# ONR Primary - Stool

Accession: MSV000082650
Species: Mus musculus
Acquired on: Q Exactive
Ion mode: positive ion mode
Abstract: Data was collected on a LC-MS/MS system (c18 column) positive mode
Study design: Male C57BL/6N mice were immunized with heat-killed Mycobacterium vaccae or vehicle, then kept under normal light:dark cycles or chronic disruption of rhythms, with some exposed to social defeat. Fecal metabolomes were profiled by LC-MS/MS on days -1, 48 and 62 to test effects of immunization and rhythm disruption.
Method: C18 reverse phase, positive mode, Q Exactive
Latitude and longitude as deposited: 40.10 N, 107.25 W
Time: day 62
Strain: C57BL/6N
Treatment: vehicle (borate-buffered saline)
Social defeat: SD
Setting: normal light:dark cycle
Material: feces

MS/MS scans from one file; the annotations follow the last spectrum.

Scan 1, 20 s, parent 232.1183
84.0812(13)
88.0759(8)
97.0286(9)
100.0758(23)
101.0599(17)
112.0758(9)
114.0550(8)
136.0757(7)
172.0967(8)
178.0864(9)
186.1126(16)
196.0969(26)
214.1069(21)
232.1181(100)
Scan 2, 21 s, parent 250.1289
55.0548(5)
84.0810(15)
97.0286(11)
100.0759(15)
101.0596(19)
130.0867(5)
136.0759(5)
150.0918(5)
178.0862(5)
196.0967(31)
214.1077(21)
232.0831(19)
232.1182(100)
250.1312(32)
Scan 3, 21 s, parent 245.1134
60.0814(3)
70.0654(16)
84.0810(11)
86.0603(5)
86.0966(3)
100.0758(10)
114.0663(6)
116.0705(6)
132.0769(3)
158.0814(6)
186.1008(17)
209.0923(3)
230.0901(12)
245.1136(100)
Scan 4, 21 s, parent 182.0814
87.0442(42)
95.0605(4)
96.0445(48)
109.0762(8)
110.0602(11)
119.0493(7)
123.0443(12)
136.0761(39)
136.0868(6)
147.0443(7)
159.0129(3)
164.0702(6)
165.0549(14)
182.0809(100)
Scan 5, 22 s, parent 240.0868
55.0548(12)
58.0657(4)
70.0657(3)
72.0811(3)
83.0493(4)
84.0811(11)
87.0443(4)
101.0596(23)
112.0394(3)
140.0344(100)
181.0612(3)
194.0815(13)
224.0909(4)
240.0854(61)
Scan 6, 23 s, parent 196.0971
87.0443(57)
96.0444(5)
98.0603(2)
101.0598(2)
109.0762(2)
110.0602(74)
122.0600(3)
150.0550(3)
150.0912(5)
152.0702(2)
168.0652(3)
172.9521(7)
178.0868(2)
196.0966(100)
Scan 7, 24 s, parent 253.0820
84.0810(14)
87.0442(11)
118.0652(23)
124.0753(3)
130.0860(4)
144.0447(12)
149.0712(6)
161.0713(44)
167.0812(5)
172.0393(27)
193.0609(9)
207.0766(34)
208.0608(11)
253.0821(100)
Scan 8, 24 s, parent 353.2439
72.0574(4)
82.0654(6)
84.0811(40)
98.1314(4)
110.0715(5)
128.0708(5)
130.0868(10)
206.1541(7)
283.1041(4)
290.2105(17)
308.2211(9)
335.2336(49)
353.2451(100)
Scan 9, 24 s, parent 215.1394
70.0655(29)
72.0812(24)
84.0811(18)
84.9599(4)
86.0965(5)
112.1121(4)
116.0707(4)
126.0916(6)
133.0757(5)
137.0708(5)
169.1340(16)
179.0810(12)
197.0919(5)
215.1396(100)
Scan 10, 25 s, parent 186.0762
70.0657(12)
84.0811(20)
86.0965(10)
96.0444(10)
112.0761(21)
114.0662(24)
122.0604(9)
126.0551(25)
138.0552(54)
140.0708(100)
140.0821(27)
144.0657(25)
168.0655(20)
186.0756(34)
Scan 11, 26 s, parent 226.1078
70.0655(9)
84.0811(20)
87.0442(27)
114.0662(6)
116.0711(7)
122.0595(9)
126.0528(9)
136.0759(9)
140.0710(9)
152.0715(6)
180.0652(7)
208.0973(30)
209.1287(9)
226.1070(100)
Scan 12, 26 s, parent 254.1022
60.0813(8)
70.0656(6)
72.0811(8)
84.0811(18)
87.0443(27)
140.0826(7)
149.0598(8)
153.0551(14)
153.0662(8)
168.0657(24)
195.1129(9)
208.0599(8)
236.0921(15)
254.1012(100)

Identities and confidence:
1 (232.1183): Ion formula C10H18NO5+; adduct and structure open.
Assigned peaks: 232.1181 C10H18NO5+ precursor | 214.1069 C10H16NO4+ | 196.0969 C10H14NO3+ | 186.1126 C9H16NO3+ | 178.0864 C10H12NO2+ | 172.0967 C8H14NO3+ | 136.0757 C8H10NO+ | 114.0550 C5H8NO2+ | 112.0758 C6H10NO+ | 101.0599 C5H9O2+ | 100.0758 C5H10NO+ | 97.0286 C5H5O2+ | 88.0759 C4H10NO+ | 84.0812 C5H10N+
2 (250.1289): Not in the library, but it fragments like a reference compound (CC(CO)NC(C=O)C(O)C(O)C(O)CO) offset by +12.0000 = +C. Ion C10H20NO6+, neutral C10H19NO6. Treat the relationship as a lead only.
Assigned peaks: 250.1312 C10H20NO6+ precursor | 232.1182 C10H18NO5+ | 214.1077 C10H16NO4+ | 196.0967 C10H14NO3+ | 178.0862 C10H12NO2+ | 150.0918 C9H12NO+ | 136.0759 C8H10NO+ | 130.0867 C6H12NO2+ | 100.0759 C5H10NO+ | 97.0286 C5H5O2+ | 84.0810 C5H10N+
3 (245.1134): C10H17N2O5+; most likely C10H16N2O5 as [M+H]+. No structure assigned. Class: Carboxylic acids and derivatives.
Structure candidates for C10H16N2O5 [M+H]+, most likely first: Palythine, COC1=C(N)CC(O)(CO)CC1=NCC(=O)O, p=13% | Prolylglutamic acid, O=C(O)CCC(NC(=O)C1CCCN1)C(=O)O, p=7% | not listed, p=80%
Assigned peaks: 245.1136 C10H17N2O5+ precursor | 230.0901 C9H14N2O5+• | 209.0923 C10H13N2O3+ | 158.0814 C7H12NO3+ | 116.0705 C5H10NO2+ | 100.0758 C5H10NO+ | 86.0966 C5H12N+ | 86.0603 C4H8NO+ | 84.0810 C5H10N+ | 70.0654 C4H8N+ | 60.0814 C3H10N+
4 (182.0814): Ion formula C9H12NO3+; adduct and structure open.
Assigned peaks: 182.0809 C9H12NO3+ precursor | 165.0549 C9H9O3+ | 164.0702 C9H10NO2+ | 147.0443 C9H7O2+ | 136.0761 C8H10NO+ | 123.0443 C7H7O2+ | 119.0493 C8H7O+ | 110.0602 C6H8NO+ | 96.0445 C5H6NO+ | 87.0442 C4H7O2+
5 (240.0868): C11H14NO5+; most likely C11H13NO5 as [M+H]+. No structure assigned. Class: Pyridines and derivatives.
Assigned peaks: 240.0854 C11H14NO5+ precursor | 194.0815 C10H12NO3+ | 140.0344 C6H6NO3+ | 101.0596 C5H9O2+ | 84.0811 C5H10N+ | 55.0548 C4H7+
6 (196.0971): Ion formula C10H14NO3+; adduct and structure open.
Assigned peaks: 196.0966 C10H14NO3+ precursor | 150.0912 C9H12NO+ | 150.0550 C8H8NO2+ | 110.0602 C6H8NO+ | 96.0444 C5H6NO+ | 87.0443 C4H7O2+
7 (253.0820): C11H13N2O5+; most likely C11H12N2O5 as [M+H]+. No structure assigned.
Structure candidates for C11H12N2O5 [M+H]+, most likely first: 2-[(2-aminobenzoyl)amino]butanedioic acid, Nc1ccccc1C(=O)NC(CC(=O)O)C(=O)O, p=10% | not listed, p=90%
Assigned peaks: 253.0821 C11H13N2O5+ precursor | 208.0608 C10H10NO4+ | 207.0766 C10H11N2O3+ | 193.0609 C9H9N2O3+ | 172.0393 C10H6NO2+ | 167.0812 C8H11N2O2+ | 161.0713 C9H9N2O+ | 149.0712 C8H9N2O+ | 144.0447 C9H6NO+ | 124.0753 C7H10NO+ | 118.0652 C8H8N+ | 87.0442 C4H7O2+ | 84.0810 C5H10N+
8 (353.2439): Ion formula C19H33N2O4+; adduct and structure open. Class: Carboxylic acids and derivatives.
Structure candidates for C19H32N2O4 [M+H]+, most likely first: CC(C)CC(=NCCCCC(N)C(=O)O)C1=C(O)CC(C)(C)CC1=O, p=35% | not listed, p=65%
Assigned peaks: 353.2451 C19H33N2O4+ precursor | 335.2336 C19H31N2O3+ | 308.2211 C18H30NO3+ | 290.2105 C18H28NO2+ | 206.1541 C13H20NO+ | 130.0868 C6H12NO2+ | 128.0708 C6H10NO2+ | 84.0811 C5H10N+ | 82.0654 C5H8N+
9 (215.1394): C10H19N2O3+; most likely C10H18N2O3 as [M+H]+. No structure assigned. Class: Carboxylic acids and derivatives.
Structure candidates for C10H18N2O3 [M+H]+, most likely first: 1-[2-(propylamino)acetyl]pyrrolidine-2-carboxylic acid, CCCNCC(=O)N1CCCC1C(=O)O, p=6% | Valylproline, CC(C)C(N)C(=O)N1CCCC1C(=O)O, p=5% | 1-[2-(propan-2-ylamino)acetyl]pyrrolidine-2-carboxylic acid, CC(C)NCC(=O)N1CCCC1C(=O)O, p=4% | not listed, p=85%
Assigned peaks: 215.1396 C10H19N2O3+ precursor | 169.1340 C9H17N2O+ | 137.0708 C7H9N2O+ | 133.0757 C8H9N2+ | 126.0916 C7H12NO+ | 116.0707 C5H10NO2+ | 112.1121 C7H14N+ | 86.0965 C5H12N+ | 84.0811 C5H10N+ | 72.0812 C4H10N+ | 70.0655 C4H8N+
10 (186.0762): Ion formula C8H12NO4+; adduct and structure open.
Structure candidates, most likely first: N-acetylglucosamine, CC(=O)NC1C(O)OC(CO)C(O)C1O as [M+H-2H2O]+, p=27% | CC(=O)NC1=CC(O)C(CO)OC1O as [M+H-H2O]+, p=7% | CC(=O)NC1C2OCC(O2)C(O)C1O as [M+H-H2O]+, p=6% | N-Acetyl-D-Mannosamine, CC(=O)NC(C=O)C(O)C(O)C(O)CO as [M+H-2H2O]+, p=5% | CC(=O)NC1C(O)OC2COC1C2O as [M+H-H2O]+, p=3% | not listed, p=52%
Assigned peaks: 186.0756 C8H12NO4+ precursor | 168.0655 C8H10NO3+ | 144.0657 C6H10NO3+ | 140.0708 C7H10NO2+ | 138.0552 C7H8NO2+ | 126.0551 C6H8NO2+ | 122.0604 C7H8NO+ | 112.0761 C6H10NO+ | 96.0444 C5H6NO+ | 86.0965 C5H12N+ | 84.0811 C5H10N+ | 70.0657 C4H8N+
11 (226.1078): Ion formula probably C11H16NO4+.
Assigned peaks: 226.1070 C11H16NO4+ precursor | 208.0973 C11H14NO3+ | 180.0652 C9H10NO3+ | 152.0715 C8H10NO2+ | 140.0710 C7H10NO2+ | 136.0759 C8H10NO+ | 122.0595 C7H8NO+ | 116.0711 C5H10NO2+ | 87.0442 C4H7O2+ | 84.0811 C5H10N+ | 70.0655 C4H8N+
12 (254.1022): Ion formula C12H16NO5+; adduct and structure open.
Assigned peaks: 254.1012 C12H16NO5+ precursor | 236.0921 C12H14NO4+ | 208.0599 C10H10NO4+ | 168.0657 C8H10NO3+ | 153.0551 C8H9O3+ | 149.0598 C9H9O2+ | 87.0443 C4H7O2+ | 84.0811 C5H10N+ | 72.0811 C4H10N+ | 70.0656 C4H8N+ | 60.0813 C3H10N+
